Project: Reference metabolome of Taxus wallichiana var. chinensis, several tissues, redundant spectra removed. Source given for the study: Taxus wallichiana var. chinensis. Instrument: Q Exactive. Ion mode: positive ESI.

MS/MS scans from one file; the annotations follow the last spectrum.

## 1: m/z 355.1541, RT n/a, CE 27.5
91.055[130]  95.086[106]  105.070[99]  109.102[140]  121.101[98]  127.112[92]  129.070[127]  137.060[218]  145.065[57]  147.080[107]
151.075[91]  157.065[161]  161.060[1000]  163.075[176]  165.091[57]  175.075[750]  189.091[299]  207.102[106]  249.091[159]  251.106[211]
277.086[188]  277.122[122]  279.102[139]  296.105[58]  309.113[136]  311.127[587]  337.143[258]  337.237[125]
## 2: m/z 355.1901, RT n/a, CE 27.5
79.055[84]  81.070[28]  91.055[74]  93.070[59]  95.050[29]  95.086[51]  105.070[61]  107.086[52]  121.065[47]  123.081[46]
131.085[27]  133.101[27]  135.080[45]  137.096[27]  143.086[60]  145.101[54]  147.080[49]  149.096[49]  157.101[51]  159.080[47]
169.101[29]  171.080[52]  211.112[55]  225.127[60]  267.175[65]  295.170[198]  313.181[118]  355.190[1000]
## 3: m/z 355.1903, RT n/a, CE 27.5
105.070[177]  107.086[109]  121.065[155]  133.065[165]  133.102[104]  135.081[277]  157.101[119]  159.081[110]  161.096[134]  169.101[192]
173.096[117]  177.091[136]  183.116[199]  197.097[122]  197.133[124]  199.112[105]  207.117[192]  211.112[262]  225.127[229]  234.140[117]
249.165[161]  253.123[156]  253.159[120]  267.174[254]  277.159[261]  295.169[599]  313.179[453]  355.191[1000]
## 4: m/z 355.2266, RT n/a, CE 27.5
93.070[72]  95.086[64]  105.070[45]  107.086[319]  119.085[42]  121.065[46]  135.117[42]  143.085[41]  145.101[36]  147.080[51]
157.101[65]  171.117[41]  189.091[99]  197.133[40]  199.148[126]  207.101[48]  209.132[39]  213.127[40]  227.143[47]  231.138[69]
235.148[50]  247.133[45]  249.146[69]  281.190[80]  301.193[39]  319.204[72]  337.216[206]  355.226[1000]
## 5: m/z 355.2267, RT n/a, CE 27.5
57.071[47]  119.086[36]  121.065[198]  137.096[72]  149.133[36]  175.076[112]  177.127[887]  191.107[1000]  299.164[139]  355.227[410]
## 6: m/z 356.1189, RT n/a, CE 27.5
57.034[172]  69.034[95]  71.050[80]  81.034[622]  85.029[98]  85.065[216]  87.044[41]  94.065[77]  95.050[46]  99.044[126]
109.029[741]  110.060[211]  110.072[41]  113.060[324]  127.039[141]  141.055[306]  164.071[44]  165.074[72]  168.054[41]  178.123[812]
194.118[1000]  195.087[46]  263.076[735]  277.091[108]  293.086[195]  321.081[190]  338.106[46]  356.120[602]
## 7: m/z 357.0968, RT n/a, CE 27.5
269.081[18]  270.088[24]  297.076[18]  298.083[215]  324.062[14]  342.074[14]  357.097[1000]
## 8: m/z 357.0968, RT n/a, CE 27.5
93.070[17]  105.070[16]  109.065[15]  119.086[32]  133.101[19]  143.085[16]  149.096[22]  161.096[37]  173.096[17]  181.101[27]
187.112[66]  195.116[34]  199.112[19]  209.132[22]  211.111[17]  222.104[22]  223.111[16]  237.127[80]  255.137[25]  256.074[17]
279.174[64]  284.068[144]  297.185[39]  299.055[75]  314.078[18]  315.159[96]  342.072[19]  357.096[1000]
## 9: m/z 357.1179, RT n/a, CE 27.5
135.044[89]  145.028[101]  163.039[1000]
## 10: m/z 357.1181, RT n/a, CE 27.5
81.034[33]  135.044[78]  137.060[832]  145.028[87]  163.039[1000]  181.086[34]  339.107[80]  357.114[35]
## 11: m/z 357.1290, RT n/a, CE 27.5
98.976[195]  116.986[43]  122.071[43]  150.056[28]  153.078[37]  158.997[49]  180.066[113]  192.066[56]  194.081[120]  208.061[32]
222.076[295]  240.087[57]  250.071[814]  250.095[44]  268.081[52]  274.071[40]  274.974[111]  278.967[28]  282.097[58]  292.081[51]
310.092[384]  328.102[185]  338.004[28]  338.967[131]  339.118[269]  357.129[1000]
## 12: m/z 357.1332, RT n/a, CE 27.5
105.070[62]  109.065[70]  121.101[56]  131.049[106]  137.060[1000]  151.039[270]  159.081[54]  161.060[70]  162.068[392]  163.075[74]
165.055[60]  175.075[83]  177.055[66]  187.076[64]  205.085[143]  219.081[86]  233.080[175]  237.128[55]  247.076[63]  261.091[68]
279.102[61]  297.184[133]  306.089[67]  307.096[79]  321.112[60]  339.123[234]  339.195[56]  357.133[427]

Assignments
1 (355.1541): Ion formula C21H23O5+; adduct and structure open.
Peaks: 337.143: C21H21O4+ (H2O lost) | 311.127: C19H19O4+ (C2H4O lost) | 309.113: C19H17O4+ (C2H6O lost) | 279.102: C18H15O3+ (C3H8O2 lost) | 277.122: C19H17O2+ (C2H6O3 lost) | 277.086: C18H13O3+ (C3H10O2 lost) | 251.106: C17H15O2+ | 249.091: C17H13O2+ | 207.102: C12H15O3+ | 189.091: C12H13O2+ | 175.075: C11H11O2+ | 165.091: C10H13O2+ | 163.075: C10H11O2+ | 161.060: C10H9O2+ | 157.065: C11H9O+ | 151.075: C9H11O2+ | 147.080: C10H11O+ | 145.065: C10H9O+ | 137.060: C8H9O2+ | 129.070: C10H9+ | 127.112: C8H15O+ | 121.101: C9H13+ | 109.102: C8H13+ | 105.070: C8H9+ | 95.086: C7H11+ | 91.055: C7H7+
2 (355.1901): Ion formula C22H27O4+; adduct and structure open.
Peaks: 355.190: C22H27O4+ (precursor) | 295.170: C20H23O2+ (C2H4O2 lost) | 267.175: C19H23O+ (C3H4O3 lost) | 225.127: C16H17O+ | 211.112: C15H15O+ | 171.080: C12H11O+ | 169.101: C13H13+ | 159.080: C11H11O+ | 157.101: C12H13+ | 149.096: C10H13O+ | 147.080: C10H11O+ | 145.101: C11H13+ | 143.086: C11H11+ | 137.096: C9H13O+ | 135.080: C9H11O+ | 133.101: C10H13+ | 131.085: C10H11+ | 123.081: C8H11O+ | 121.065: C8H9O+ | 107.086: C8H11+ | 105.070: C8H9+ | 95.086: C7H11+ | 95.050: C6H7O+ | 93.070: C7H9+ | 91.055: C7H7+ | 81.070: C6H9+ | 79.055: C6H7+
3 (355.1903): Ion formula C22H27O4+; adduct and structure open.
Peaks: 355.191: C22H27O4+ (precursor) | 313.179: C20H25O3+ (C2H2O lost) | 295.169: C20H23O2+ (C2H4O2 lost) | 277.159: C20H21O+ (C2H6O3 lost) | 253.159: C18H21O+ | 253.123: C17H17O2+ | 249.165: C19H21+ | 234.140: C18H18+• | 225.127: C16H17O+ | 211.112: C15H15O+ | 207.117: C16H15+ | 199.112: C14H15O+ | 197.133: C15H17+ | 197.097: C14H13O+ | 183.116: C14H15+ | 177.091: C11H13O2+ | 173.096: C12H13O+ | 169.101: C13H13+ | 161.096: C11H13O+ | 159.081: C11H11O+ | 157.101: C12H13+ | 135.081: C9H11O+ | 133.102: C10H13+ | 133.065: C9H9O+ | 121.065: C8H9O+ | 107.086: C8H11+ | 105.070: C8H9+
4 (355.2266): Ion formula C23H31O3+; adduct and structure open.
Peaks: 355.226: C23H31O3+ (precursor) | 337.216: C23H29O2+ (H2O lost) | 281.190: C20H25O+ (C3H6O2 lost) | 247.133: C15H19O3+ | 235.148: C18H19+ | 231.138: C15H19O2+ | 227.143: C16H19O+ | 213.127: C15H17O+ | 209.132: C16H17+ | 207.101: C12H15O3+ | 199.148: C15H19+ | 197.133: C15H17+ | 189.091: C12H13O2+ | 171.117: C13H15+ | 157.101: C12H13+ | 147.080: C10H11O+ | 145.101: C11H13+ | 143.085: C11H11+ | 135.117: C10H15+ | 121.065: C8H9O+ | 119.085: C9H11+ | 107.086: C8H11+ | 105.070: C8H9+ | 95.086: C7H11+ | 93.070: C7H9+
5 (355.2267): Ion formula C23H31O3+; adduct and structure open. Likely class: Benzene and substituted derivatives.
Peaks: 355.227: C23H31O3+ (precursor) | 299.164: C19H23O3+ (C4H8 lost) | 191.107: C12H15O2+ | 177.127: C12H17O+ | 175.076: C11H11O2+ | 137.096: C9H13O+ | 121.065: C8H9O+ | 57.071: C4H9+
6 (356.1189): Best ion formula, uncertain: C12H22NO11+.
Peaks: 356.120: C12H22NO11+ (precursor) | 321.081: C12H17O10+ (H2O + NH3 lost) | 277.091: C11H17O8+ (CH5NO3 lost) | 263.076: C10H15O8+ (C2H7NO3 lost) | 195.087: C7H15O6+ | 164.071: C9H10NO2+ | 141.055: C7H9O3+ | 127.039: C6H7O3+ | 113.060: C6H9O2+ | 110.060: C6H8NO+ | 109.029: C6H5O2+ | 99.044: C5H7O2+ | 95.050: C6H7O+ | 94.065: C6H8N+ | 87.044: C4H7O2+ | 85.065: C5H9O+ | 85.029: C4H5O2+ | 81.034: C5H5O+ | 71.050: C4H7O+ | 69.034: C4H5O+ | 57.034: C3H5O+
7 (357.0968): C19H17O7+; most likely C19H16O7 as [M+H]+. No structure assigned.
Peaks: 357.097: C19H17O7+ (precursor) | 298.083: C17H14O5+• | 297.076: C17H13O5+ (C2H4O2 lost) | 270.088: C16H14O4+• | 269.081: C16H13O4+ (C3H4O3 lost)
Ranked candidates for C19H16O7 [M+H]+: 0.20 COc1ccc(C=C2Oc3cc(OCC(=O)O)ccc3C2=O)cc1OC | 0.11 COc1ccc(C=C2Oc3cc(OCC(=O)O)ccc3C2=O)c(OC)c1 | 0.08 2-[4-(7,8-dimethoxy-4-oxochromen-3-yl)phenoxy]acetic acid, COc1ccc2c(=O)c(-c3ccc(OCC(=O)O)cc3)coc2c1OC | 0.08 COc1ccc(-c2cc3ccc(OCC(=O)O)cc3oc2=O)cc1OC | 0.07 COc1cccc(C=C2Oc3cc(OCC(=O)O)ccc3C2=O)c1OC | 0.46 other
8 (357.0968): C19H17O7+; most likely C19H16O7 as [M+H]+. No structure assigned.
Peaks: 357.096: C19H17O7+ (precursor) | 314.078: C17H14O6+• | 299.055: C16H11O6+ (C3H6O lost) | 284.068: C16H12O5+• | 256.074: C15H12O4+• | 223.111: C16H15O+ | 222.104: C16H14O+• | 211.111: C15H15O+ | 195.116: C15H15+ | 181.101: C14H13+ | 173.096: C12H13O+ | 161.096: C11H13O+ | 143.085: C11H11+ | 119.086: C9H11+ | 109.065: C7H9O+ | 105.070: C8H9+ | 93.070: C7H9+
Ranked candidates for C19H16O7 [M+H]+: 0.13 COC(=O)COc1cc(O)c2c(=O)cc(-c3ccc(OC)cc3)oc2c1 (in silico) | 0.87 other
9 (357.1179): C16H21O9+; most likely C16H20O9 as [M+H]+. No structure assigned.
Peaks: 163.039: C9H7O3+ | 145.028: C9H5O2+ | 135.044: C8H7O2+
10 (357.1181): C16H21O9+; most likely C16H20O9 as [M+H]+. No structure assigned.
Peaks: 357.114: C16H21O9+ (precursor) | 339.107: C16H19O8+ (H2O lost) | 163.039: C9H7O3+ | 145.028: C9H5O2+ | 137.060: C8H9O2+ | 135.044: C8H7O2+
Ranked candidates for C16H20O9 [M+H]+: 0.12 O=C(C=Cc1ccc(O)c(O)c1)OC1CC(O)(COO)CC(O)C1O | 0.88 other
11 (357.1290): C15H21N2O8+ fits the precursor and fragments; [M+H]+ of C15H20N2O8. Structure not assigned.
Peaks: 357.129: C15H21N2O8+ (precursor) | 339.118: C15H19N2O7+ (H2O lost) | 310.092: C14H16NO7+ (CH5NO lost) | 292.081: C14H14NO6+ (CH7NO2 lost) | 282.097: C13H16NO6+ (C2H5NO2 lost) | 274.071: C14H12NO5+ (CH9NO3 lost) | 268.081: C12H14NO6+ (C3H7NO2 lost) | 250.071: C12H12NO5+ | 240.087: C11H14NO5+ | 222.076: C11H12NO4+ | 194.081: C10H12NO3+ | 192.066: C10H10NO3+ | 180.066: C9H10NO3+
12 (357.1332): Ion formula C20H21O6+; adduct and structure open.
Peaks: 357.133: C20H21O6+ (precursor) | 339.123: C20H19O5+ (H2O lost) | 321.112: C20H17O4+ (2 H2O lost) | 307.096: C19H15O4+ (CH6O2 lost) | 279.102: C18H15O3+ (C2H6O3 lost) | 261.091: C18H13O2+ (C2H8O4 lost) | 247.076: C17H11O2+ | 237.128: C17H17O+ | 219.081: C16H11O+ | 205.085: C12H13O3+ | 187.076: C12H11O2+ | 177.055: C10H9O3+ | 175.075: C11H11O2+ | 165.055: C9H9O3+ | 163.075: C10H11O2+ | 162.068: C10H10O2+• | 161.060: C10H9O2+ | 159.081: C11H11O+ | 151.039: C8H7O3+ | 137.060: C8H9O2+ | 131.049: C9H7O+ | 121.101: C9H13+ | 109.065: C7H9O+ | 105.070: C8H9+
